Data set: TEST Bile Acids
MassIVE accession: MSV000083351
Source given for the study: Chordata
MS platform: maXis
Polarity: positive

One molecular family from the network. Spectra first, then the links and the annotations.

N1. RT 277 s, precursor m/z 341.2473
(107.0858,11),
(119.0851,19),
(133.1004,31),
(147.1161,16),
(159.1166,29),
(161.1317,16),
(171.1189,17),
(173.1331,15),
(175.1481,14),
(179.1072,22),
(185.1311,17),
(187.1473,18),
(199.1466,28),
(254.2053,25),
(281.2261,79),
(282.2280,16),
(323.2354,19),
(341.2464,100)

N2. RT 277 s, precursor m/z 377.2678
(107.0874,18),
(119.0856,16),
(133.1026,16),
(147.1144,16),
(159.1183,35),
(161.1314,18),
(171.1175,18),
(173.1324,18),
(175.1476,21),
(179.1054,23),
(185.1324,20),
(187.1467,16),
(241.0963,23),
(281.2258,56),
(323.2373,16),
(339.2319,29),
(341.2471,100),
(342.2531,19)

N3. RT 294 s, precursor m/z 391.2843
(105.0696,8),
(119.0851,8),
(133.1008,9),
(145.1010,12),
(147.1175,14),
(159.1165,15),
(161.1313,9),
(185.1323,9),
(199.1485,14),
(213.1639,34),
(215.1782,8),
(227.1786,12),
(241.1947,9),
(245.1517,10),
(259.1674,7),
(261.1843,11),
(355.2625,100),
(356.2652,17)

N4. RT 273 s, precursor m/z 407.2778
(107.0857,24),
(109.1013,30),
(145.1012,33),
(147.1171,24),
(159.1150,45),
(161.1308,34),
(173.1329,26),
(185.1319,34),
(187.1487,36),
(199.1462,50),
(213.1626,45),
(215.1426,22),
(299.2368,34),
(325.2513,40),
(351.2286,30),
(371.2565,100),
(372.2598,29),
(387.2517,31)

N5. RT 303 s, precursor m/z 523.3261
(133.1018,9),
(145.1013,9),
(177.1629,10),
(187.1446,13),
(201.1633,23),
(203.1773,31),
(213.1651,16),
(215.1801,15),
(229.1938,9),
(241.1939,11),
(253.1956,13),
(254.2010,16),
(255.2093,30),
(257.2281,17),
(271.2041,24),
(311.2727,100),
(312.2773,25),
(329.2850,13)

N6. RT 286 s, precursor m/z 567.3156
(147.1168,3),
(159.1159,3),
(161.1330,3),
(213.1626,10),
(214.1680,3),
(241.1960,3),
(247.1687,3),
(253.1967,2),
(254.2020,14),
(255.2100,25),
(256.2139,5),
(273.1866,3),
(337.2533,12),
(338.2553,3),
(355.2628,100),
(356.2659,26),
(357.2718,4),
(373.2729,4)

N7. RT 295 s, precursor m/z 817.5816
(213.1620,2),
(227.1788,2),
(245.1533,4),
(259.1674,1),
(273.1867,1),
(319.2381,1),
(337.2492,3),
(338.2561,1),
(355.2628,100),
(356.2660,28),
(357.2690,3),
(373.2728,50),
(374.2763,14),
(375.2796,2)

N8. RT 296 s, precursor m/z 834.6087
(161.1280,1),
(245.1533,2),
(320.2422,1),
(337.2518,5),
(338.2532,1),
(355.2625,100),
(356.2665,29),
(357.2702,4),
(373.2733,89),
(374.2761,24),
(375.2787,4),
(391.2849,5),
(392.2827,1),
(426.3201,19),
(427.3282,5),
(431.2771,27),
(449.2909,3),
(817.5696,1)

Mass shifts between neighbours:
N4 - N3: 15.9935 (+O)
N6 - N3: 176.0313 (+C6H8O6)
N4 - N2: 30.0100 (+CH2O)
N7 - N6: 250.2660 (+C18H34)
N6 - N5: 43.9895 (+CO2)
N2 - N1: 36.0205 (+H4O2)
N8 - N7: 17.0271 (+H3N)

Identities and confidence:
N3: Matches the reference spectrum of cholic acid. Formula C24H40O5, ion [M+H-H2O]+, structure C12CC(O)CCC1(C)C1CC(O)C3(C)C(C(C)CCC(=O)O)CCC3C1C(O)C2. Compound class: Lipids and lipid-like molecules > Steroids and steroid derivatives.
N4: The ion is C24H39O5+. Class: Steroids and steroid derivatives.
N6: The ion is C30H47O10+. Class: Steroids and steroid derivatives. (p = 1.00)
N2: The ion is C23H37O4+. Class: Steroids and steroid derivatives.
N7: The ion is C48H81O10+. Class: Steroids and steroid derivatives.
N5: Fragment formulas: 311.2727 C23H35+, 271.2041 C19H27O+, 255.2093 C19H27+, 253.1956 C19H25+, 215.1801 C16H23+, 201.1633 C15H21+. The ion is C29H47O8+. Class: Steroids and steroid derivatives. (p = 0.92)
N1: The ion is C23H33O2+. Class: Steroids and steroid derivatives. Co-elutes with N2, which gives this ion as a fragment: possibly formed in the source.
N8: The ion is C48H84NO10+. Class: Steroids and steroid derivatives.
